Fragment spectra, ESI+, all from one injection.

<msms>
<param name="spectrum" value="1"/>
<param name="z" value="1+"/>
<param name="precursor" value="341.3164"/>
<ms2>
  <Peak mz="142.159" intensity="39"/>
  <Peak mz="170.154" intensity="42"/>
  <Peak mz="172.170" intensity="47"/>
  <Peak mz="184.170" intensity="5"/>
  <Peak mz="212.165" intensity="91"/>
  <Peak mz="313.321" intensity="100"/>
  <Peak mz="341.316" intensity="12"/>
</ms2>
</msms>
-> Composition C20H41N2O2+; not identified further. Estimated probability 1.00. Observed at 10.5 min.
Peaks: m/z 142.159 C9H20N+; m/z 170.154 C10H20NO+; m/z 172.170 C10H22NO+; m/z 184.170 C11H22NO+; m/z 212.165 C12H22NO2+; m/z 313.321 C19H41N2O+ loss of CO; m/z 341.316 C20H41N2O2+ precursor

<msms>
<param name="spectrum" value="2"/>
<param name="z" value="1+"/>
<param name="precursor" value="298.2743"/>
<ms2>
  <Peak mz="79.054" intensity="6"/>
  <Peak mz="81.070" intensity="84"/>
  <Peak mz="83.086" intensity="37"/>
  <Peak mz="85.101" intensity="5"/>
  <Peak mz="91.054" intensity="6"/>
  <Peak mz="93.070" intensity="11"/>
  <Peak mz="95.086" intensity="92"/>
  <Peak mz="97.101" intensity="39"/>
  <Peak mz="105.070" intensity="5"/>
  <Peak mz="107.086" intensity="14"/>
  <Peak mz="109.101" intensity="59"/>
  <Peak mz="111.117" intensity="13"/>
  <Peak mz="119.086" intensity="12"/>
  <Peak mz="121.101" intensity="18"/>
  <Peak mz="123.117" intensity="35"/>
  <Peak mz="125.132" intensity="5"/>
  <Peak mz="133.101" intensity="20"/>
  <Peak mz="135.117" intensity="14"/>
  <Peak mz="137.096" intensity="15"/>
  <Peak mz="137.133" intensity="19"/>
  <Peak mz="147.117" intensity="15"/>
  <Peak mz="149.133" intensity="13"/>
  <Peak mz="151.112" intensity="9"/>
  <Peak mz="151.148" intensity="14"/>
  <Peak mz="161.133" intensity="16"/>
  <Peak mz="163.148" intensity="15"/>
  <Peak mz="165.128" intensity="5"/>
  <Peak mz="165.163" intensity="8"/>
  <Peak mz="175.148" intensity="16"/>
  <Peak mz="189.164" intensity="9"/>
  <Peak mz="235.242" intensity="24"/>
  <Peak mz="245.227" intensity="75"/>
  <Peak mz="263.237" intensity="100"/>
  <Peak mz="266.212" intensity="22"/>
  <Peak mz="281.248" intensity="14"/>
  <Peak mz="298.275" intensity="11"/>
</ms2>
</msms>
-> Composition C18H36NO2+; not identified further. Class: Fatty Acyls. Estimated probability 1.00. Observed at 10.6 min.
Peaks: m/z 79.054 C6H7+; m/z 81.070 C6H9+; m/z 83.086 C6H11+; m/z 85.101 C6H13+; m/z 91.054 C7H7+; m/z 93.070 C7H9+; m/z 95.086 C7H11+; m/z 97.101 C7H13+; m/z 105.070 C8H9+; m/z 107.086 C8H11+; m/z 109.101 C8H13+; m/z 111.117 C8H15+; m/z 119.086 C9H11+; m/z 123.117 C9H15+; m/z 125.132 C9H17+; m/z 135.117 C10H15+; m/z 137.096 C9H13O+; m/z 137.133 C10H17+; m/z 147.117 C11H15+; m/z 149.133 C11H17+; m/z 151.112 C10H15O+; m/z 151.148 C11H19+; m/z 161.133 C12H17+; m/z 163.148 C12H19+; m/z 165.163 C12H21+; m/z 235.242 C17H31+ loss of CH5NO2; m/z 245.227 C18H29+ loss of 2 H2O + NH3; m/z 263.237 C18H31O+ loss of H2O + NH3; m/z 281.248 C18H33O2+ loss of NH3; m/z 298.275 C18H36NO2+ precursor

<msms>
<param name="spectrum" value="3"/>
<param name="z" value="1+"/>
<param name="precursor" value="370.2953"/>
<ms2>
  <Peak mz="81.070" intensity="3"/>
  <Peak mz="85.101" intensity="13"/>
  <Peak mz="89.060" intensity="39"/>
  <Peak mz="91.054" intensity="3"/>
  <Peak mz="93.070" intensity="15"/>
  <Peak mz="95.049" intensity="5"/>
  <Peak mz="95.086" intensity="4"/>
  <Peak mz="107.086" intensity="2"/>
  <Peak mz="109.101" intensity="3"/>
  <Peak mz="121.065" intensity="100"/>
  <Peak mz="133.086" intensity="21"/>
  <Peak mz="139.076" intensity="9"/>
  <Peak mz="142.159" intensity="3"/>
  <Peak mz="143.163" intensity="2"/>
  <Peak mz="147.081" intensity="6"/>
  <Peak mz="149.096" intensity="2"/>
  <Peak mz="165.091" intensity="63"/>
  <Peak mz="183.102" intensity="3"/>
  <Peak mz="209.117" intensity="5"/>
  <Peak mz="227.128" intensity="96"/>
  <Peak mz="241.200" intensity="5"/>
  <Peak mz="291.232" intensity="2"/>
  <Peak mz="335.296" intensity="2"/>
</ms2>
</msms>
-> C21H40NO4+; most likely C21H36O4 as [M+NH4]+. No structure assigned. Class: Phenol ethers. Estimated probability 0.99. Observed at 10.7 min.
Possible structures for C21H36O4 [M+NH4]+ (probability): 0.29 CCCCCCC(C)(C)c1ccc(OCCOCCOCCO)cc1; 0.71 something else
Peaks: m/z 85.101 C6H13+; m/z 93.070 C7H9+; m/z 95.049 C6H7O+; m/z 121.065 C8H9O+; m/z 139.076 C8H11O2+; m/z 147.081 C10H11O+; m/z 165.091 C10H13O2+; m/z 227.128 C12H19O4+

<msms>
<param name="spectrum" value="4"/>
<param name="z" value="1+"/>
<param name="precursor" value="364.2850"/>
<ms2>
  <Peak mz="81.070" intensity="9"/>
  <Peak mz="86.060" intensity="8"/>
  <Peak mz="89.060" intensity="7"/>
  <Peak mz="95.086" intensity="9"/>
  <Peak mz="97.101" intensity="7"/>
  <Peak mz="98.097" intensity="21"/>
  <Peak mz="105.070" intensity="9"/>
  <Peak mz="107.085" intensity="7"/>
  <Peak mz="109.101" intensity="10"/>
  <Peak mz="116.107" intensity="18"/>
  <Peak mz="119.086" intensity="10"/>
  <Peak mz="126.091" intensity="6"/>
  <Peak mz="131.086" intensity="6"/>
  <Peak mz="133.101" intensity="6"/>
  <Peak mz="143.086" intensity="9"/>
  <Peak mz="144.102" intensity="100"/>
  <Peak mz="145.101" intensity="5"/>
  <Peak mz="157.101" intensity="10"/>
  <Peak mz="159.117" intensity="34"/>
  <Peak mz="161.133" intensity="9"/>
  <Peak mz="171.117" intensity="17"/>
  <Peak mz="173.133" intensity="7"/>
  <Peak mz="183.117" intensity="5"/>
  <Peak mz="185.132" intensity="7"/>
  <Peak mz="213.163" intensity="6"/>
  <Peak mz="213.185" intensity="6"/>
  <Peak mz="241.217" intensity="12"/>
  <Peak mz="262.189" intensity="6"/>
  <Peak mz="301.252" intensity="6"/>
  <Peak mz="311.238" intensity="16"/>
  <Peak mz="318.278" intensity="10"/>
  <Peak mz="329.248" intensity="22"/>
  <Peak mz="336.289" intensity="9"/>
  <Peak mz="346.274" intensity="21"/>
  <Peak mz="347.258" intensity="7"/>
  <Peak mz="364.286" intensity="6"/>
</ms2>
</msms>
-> Composition C22H38NO3+; not identified further. Estimated probability 0.99. Observed at 10.6 min.
Peaks: m/z 81.070 C6H9+; m/z 86.060 C4H8NO+; m/z 95.086 C7H11+; m/z 97.101 C7H13+; m/z 98.097 C6H12N+; m/z 105.070 C8H9+; m/z 107.085 C8H11+; m/z 109.101 C8H13+; m/z 116.107 C6H14NO+; m/z 119.086 C9H11+; m/z 126.091 C7H12NO+; m/z 131.086 C10H11+; m/z 143.086 C11H11+; m/z 144.102 C7H14NO2+; m/z 157.101 C12H13+; m/z 159.117 C12H15+; m/z 161.133 C12H17+; m/z 171.117 C13H15+; m/z 173.133 C13H17+; m/z 183.117 C14H15+; m/z 185.132 C14H17+; m/z 213.185 C13H25O2+; m/z 241.217 C15H29O2+; m/z 311.238 C22H31O+ loss of 2 H2O + NH3; m/z 329.248 C22H33O2+ loss of H2O + NH3; m/z 336.289 C21H38NO2+ loss of CO; m/z 346.274 C22H36NO2+ loss of H2O; m/z 347.258 C22H35O3+ loss of NH3; m/z 364.286 C22H38NO3+ precursor

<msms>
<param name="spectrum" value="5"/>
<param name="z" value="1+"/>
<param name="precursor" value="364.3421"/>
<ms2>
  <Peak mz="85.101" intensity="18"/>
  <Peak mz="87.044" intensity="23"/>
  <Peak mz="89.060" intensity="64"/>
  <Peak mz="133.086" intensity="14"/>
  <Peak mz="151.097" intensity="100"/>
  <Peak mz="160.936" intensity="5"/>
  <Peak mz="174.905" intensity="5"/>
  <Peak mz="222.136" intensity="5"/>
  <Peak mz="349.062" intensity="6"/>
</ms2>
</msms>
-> C20H46NO4+; most likely C20H42O4 as [M+NH4]+. No structure assigned. Class: Organooxygen compounds. Estimated probability 0.94. Observed at 11.0 min.
Possible structures for C20H42O4 [M+NH4]+ (probability): 0.59 2-[2-(2-tetradecoxyethoxy)ethoxy]ethanol, CCCCCCCCCCCCCCOCCOCCOCCO; 0.41 something else
Peaks: m/z 85.101 C6H13+; m/z 87.044 C4H7O2+; m/z 151.097 C6H15O4+

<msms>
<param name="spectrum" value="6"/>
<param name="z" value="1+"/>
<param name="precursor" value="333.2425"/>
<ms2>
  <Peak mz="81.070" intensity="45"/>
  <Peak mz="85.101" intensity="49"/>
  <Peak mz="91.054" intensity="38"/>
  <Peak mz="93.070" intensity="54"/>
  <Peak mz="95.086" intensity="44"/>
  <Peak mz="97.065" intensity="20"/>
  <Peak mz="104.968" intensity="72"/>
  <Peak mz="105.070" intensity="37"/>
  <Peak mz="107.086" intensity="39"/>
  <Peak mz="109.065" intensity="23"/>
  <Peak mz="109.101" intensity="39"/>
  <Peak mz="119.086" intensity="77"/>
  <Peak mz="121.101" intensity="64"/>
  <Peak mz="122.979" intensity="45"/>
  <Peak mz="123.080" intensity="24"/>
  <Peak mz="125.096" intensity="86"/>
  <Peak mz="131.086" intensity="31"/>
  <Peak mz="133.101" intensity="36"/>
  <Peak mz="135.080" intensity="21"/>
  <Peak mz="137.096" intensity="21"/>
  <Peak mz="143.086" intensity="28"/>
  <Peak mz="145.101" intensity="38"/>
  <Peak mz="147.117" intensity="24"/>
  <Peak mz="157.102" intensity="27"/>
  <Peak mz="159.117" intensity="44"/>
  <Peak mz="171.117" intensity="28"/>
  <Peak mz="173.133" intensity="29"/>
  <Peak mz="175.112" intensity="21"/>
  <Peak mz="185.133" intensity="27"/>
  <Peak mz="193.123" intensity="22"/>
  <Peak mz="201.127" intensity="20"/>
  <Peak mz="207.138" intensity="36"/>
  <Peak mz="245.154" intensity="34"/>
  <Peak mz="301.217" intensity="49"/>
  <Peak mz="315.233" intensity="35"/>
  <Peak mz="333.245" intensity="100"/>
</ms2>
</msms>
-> Composition C21H33O3+; not identified further. Estimated probability 1.00. Observed at 10.5 min.
Peaks: m/z 81.070 C6H9+; m/z 85.101 C6H13+; m/z 91.054 C7H7+; m/z 93.070 C7H9+; m/z 95.086 C7H11+; m/z 97.065 C6H9O+; m/z 105.070 C8H9+; m/z 107.086 C8H11+; m/z 109.065 C7H9O+; m/z 109.101 C8H13+; m/z 119.086 C9H11+; m/z 123.080 C8H11O+; m/z 125.096 C8H13O+; m/z 131.086 C10H11+; m/z 137.096 C9H13O+; m/z 143.086 C11H11+; m/z 147.117 C11H15+; m/z 157.102 C12H13+; m/z 159.117 C12H15+; m/z 171.117 C13H15+; m/z 173.133 C13H17+; m/z 175.112 C12H15O+; m/z 185.133 C14H17+; m/z 193.123 C12H17O2+; m/z 201.127 C14H17O+; m/z 207.138 C13H19O2+; m/z 245.154 C16H21O2+ loss of C5H12O; m/z 301.217 C20H29O2+ loss of CH4O; m/z 315.233 C21H31O2+ loss of H2O; m/z 333.245 C21H33O3+ precursor

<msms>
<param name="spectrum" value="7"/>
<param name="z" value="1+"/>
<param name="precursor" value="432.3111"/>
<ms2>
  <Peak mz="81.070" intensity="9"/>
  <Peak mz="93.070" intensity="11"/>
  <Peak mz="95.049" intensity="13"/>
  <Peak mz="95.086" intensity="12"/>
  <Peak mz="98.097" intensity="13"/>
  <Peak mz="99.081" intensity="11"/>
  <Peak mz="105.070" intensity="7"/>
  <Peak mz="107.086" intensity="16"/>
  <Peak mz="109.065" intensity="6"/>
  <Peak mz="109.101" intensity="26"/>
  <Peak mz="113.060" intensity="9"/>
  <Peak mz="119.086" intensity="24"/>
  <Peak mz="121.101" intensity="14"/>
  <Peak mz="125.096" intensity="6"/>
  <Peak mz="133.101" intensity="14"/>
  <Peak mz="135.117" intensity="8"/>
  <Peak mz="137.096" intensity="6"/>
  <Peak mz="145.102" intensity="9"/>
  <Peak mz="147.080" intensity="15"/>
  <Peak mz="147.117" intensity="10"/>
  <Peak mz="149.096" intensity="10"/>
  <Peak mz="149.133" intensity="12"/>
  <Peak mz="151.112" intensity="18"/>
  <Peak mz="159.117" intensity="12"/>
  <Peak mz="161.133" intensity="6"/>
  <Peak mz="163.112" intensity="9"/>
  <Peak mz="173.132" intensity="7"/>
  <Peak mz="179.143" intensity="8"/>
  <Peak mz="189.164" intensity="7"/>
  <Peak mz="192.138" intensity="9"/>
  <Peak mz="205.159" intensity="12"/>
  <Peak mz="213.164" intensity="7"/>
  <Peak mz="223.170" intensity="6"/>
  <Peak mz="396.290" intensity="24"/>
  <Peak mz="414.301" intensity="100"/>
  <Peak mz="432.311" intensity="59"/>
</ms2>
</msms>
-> Composition C26H42NO4+; not identified further. Estimated probability 1.00. Observed at 11.3 min.
Peaks: m/z 81.070 C6H9+; m/z 93.070 C7H9+; m/z 95.049 C6H7O+; m/z 95.086 C7H11+; m/z 98.097 C6H12N+; m/z 99.081 C6H11O+; m/z 105.070 C8H9+; m/z 107.086 C8H11+; m/z 109.065 C7H9O+; m/z 109.101 C8H13+; m/z 113.060 C6H9O2+; m/z 119.086 C9H11+; m/z 125.096 C8H13O+; m/z 135.117 C10H15+; m/z 137.096 C9H13O+; m/z 147.080 C10H11O+; m/z 147.117 C11H15+; m/z 149.096 C10H13O+; m/z 149.133 C11H17+; m/z 151.112 C10H15O+; m/z 159.117 C12H15+; m/z 161.133 C12H17+; m/z 163.112 C11H15O+; m/z 173.132 C13H17+; m/z 179.143 C12H19O+; m/z 189.164 C14H21+; m/z 192.138 C12H18NO+; m/z 205.159 C14H21O+; m/z 213.164 C16H21+; m/z 223.170 C14H23O2+; m/z 396.290 C26H38NO2+ loss of 2 H2O; m/z 414.301 C26H40NO3+ loss of H2O; m/z 432.311 C26H42NO4+ precursor

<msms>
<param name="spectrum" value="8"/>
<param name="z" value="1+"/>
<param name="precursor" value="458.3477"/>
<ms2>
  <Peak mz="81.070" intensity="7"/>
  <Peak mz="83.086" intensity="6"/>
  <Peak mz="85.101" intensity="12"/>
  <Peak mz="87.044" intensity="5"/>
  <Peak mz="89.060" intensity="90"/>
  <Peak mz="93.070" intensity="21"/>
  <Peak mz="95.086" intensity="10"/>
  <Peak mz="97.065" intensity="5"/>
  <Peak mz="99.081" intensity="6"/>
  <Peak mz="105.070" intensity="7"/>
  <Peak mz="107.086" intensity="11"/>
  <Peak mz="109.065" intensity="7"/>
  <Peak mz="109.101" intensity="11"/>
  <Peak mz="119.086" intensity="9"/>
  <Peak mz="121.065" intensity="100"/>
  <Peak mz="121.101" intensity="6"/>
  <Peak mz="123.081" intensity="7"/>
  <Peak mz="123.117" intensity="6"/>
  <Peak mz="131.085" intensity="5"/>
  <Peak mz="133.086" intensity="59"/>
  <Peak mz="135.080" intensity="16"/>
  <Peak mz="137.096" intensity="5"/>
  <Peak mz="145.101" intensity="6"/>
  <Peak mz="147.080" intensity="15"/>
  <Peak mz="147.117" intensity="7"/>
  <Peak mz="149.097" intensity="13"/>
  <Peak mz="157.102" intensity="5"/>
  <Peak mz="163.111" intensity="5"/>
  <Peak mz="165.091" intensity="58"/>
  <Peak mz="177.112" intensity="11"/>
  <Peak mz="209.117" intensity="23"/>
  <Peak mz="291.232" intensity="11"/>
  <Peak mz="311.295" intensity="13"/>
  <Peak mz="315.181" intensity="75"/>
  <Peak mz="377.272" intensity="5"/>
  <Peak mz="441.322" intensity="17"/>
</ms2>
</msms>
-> Composition C25H48NO6+; not identified further. Class: Benzene and substituted derivatives. Estimated probability 1.00. Observed at 10.7 min.
Peaks: m/z 81.070 C6H9+; m/z 83.086 C6H11+; m/z 85.101 C6H13+; m/z 87.044 C4H7O2+; m/z 93.070 C7H9+; m/z 95.086 C7H11+; m/z 97.065 C6H9O+; m/z 99.081 C6H11O+; m/z 105.070 C8H9+; m/z 107.086 C8H11+; m/z 109.065 C7H9O+; m/z 109.101 C8H13+; m/z 119.086 C9H11+; m/z 121.065 C8H9O+; m/z 123.081 C8H11O+; m/z 123.117 C9H15+; m/z 131.085 C10H11+; m/z 137.096 C9H13O+; m/z 147.080 C10H11O+; m/z 147.117 C11H15+; m/z 149.097 C10H13O+; m/z 157.102 C12H13+; m/z 163.111 C11H15O+; m/z 165.091 C10H13O2+; m/z 209.117 C12H17O3+; m/z 311.295 C20H39O2+; m/z 315.181 C16H27O6+; m/z 441.322 C25H45O6+ loss of NH3

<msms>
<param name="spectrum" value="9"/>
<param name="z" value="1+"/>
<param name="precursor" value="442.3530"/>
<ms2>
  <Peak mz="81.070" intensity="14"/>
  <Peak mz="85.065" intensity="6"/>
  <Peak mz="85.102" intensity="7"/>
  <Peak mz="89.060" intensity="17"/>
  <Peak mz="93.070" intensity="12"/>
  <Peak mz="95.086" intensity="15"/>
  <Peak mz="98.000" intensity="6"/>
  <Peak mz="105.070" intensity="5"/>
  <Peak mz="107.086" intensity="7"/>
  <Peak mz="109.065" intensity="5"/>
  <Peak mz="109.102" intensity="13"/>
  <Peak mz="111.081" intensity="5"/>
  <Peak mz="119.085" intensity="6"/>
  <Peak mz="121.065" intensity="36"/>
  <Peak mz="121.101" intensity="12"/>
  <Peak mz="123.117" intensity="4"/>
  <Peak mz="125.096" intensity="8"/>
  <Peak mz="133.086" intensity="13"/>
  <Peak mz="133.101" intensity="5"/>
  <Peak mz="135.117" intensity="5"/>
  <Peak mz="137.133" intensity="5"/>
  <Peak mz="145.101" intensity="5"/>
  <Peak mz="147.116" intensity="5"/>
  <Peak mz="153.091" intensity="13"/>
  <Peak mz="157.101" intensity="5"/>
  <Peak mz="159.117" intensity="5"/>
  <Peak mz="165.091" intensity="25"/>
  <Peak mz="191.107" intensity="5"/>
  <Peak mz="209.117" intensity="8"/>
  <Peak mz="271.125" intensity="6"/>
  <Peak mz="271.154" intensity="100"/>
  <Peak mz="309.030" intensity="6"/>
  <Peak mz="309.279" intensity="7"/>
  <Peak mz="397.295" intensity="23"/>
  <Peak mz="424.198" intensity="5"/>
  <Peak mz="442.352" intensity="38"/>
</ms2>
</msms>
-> Composition C25H48NO5+; not identified further. Estimated probability 0.99. Observed at 10.6 min.
Peaks: m/z 81.070 C6H9+; m/z 85.065 C5H9O+; m/z 85.102 C6H13+; m/z 93.070 C7H9+; m/z 95.086 C7H11+; m/z 105.070 C8H9+; m/z 107.086 C8H11+; m/z 109.065 C7H9O+; m/z 109.102 C8H13+; m/z 111.081 C7H11O+; m/z 119.085 C9H11+; m/z 121.065 C8H9O+; m/z 123.117 C9H15+; m/z 125.096 C8H13O+; m/z 135.117 C10H15+; m/z 137.133 C10H17+; m/z 147.116 C11H15+; m/z 153.091 C9H13O2+; m/z 157.101 C12H13+; m/z 159.117 C12H15+; m/z 165.091 C10H13O2+; m/z 191.107 C12H15O2+; m/z 209.117 C12H17O3+; m/z 271.154 C14H23O5+; m/z 309.279 C20H37O2+; m/z 397.295 C23H41O5+ loss of C2H7N; m/z 442.352 C25H48NO5+ precursor

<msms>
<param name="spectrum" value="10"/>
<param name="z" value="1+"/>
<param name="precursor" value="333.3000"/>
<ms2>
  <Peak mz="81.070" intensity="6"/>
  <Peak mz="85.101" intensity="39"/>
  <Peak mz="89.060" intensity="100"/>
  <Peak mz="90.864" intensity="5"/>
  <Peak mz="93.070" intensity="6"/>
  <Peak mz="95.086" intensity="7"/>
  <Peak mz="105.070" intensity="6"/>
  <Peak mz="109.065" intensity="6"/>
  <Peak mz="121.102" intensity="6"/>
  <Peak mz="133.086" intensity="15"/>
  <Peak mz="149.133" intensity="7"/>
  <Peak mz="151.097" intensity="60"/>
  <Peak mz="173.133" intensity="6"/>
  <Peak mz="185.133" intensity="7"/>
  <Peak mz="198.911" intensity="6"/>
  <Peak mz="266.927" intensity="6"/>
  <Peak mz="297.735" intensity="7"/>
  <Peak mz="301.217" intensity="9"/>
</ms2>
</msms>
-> C19H41O4+; most likely C19H40O4 as [M+H]+. No structure assigned. Estimated probability 0.96. Observed at 10.9 min.
Possible structures for C19H40O4 [M+H]+ (probability): 0.51 2-[2-(2-tridecoxyethoxy)ethoxy]ethanol, CCCCCCCCCCCCCOCCOCCOCCO; 0.49 something else
Peaks: m/z 81.070 C6H9+; m/z 85.101 C6H13+; m/z 93.070 C7H9+; m/z 95.086 C7H11+; m/z 105.070 C8H9+; m/z 109.065 C7H9O+; m/z 149.133 C11H17+; m/z 151.097 C6H15O4+

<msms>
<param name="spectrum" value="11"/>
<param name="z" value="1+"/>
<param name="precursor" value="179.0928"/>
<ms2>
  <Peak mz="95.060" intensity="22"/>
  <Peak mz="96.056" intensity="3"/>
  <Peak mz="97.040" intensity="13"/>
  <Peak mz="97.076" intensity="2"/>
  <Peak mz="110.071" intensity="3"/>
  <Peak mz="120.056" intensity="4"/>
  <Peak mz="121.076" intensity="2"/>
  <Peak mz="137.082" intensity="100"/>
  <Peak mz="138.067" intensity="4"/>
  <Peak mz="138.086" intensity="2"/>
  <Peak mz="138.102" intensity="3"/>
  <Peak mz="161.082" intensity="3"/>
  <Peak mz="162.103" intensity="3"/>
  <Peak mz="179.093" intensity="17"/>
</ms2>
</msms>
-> Composition C8H11N4O+; not identified further. Estimated probability 0.96. Observed at 11.6 min.
Peaks: m/z 95.060 C5H7N2+ loss of C3H4N2O; m/z 97.040 C4H5N2O+ loss of C4H6N2; m/z 137.082 C6H9N4+ loss of C2H2O; m/z 179.093 C8H11N4O+ precursor

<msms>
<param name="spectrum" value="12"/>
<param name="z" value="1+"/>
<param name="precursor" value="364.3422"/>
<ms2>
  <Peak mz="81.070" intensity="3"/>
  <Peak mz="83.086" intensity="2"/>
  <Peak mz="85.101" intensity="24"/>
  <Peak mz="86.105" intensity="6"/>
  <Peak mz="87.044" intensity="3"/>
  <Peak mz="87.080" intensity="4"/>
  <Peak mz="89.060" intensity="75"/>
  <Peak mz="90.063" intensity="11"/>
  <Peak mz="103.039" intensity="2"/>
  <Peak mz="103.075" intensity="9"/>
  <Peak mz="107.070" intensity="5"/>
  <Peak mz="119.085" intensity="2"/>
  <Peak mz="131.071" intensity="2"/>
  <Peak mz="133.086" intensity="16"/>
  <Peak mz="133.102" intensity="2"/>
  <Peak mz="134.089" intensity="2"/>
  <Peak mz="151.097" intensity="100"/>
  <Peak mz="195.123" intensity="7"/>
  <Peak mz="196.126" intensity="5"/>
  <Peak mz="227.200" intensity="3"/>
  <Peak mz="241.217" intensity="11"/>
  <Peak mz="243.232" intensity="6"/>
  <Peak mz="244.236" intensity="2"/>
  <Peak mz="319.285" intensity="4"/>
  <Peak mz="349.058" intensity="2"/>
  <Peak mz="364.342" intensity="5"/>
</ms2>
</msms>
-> C20H46NO4+; most likely C20H42O4 as [M+NH4]+. No structure assigned. Class: Organooxygen compounds. Estimated probability 0.92. Observed at 10.7 min.
Possible structures for C20H42O4 [M+NH4]+ (probability): 0.59 2-[2-(2-tetradecoxyethoxy)ethoxy]ethanol, CCCCCCCCCCCCCCOCCOCCOCCO; 0.41 something else
Peaks: m/z 85.101 C6H13+; m/z 103.075 C5H11O2+; m/z 107.070 C4H11O3+; m/z 151.097 C6H15O4+; m/z 319.285 C18H39O4+ loss of C2H7N; m/z 364.342 C20H46NO4+ precursor

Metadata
Source given for the study: Ocean Environmental Samples
Instrument: Q Exactive
Sample: method: Q Exactive
Dataset: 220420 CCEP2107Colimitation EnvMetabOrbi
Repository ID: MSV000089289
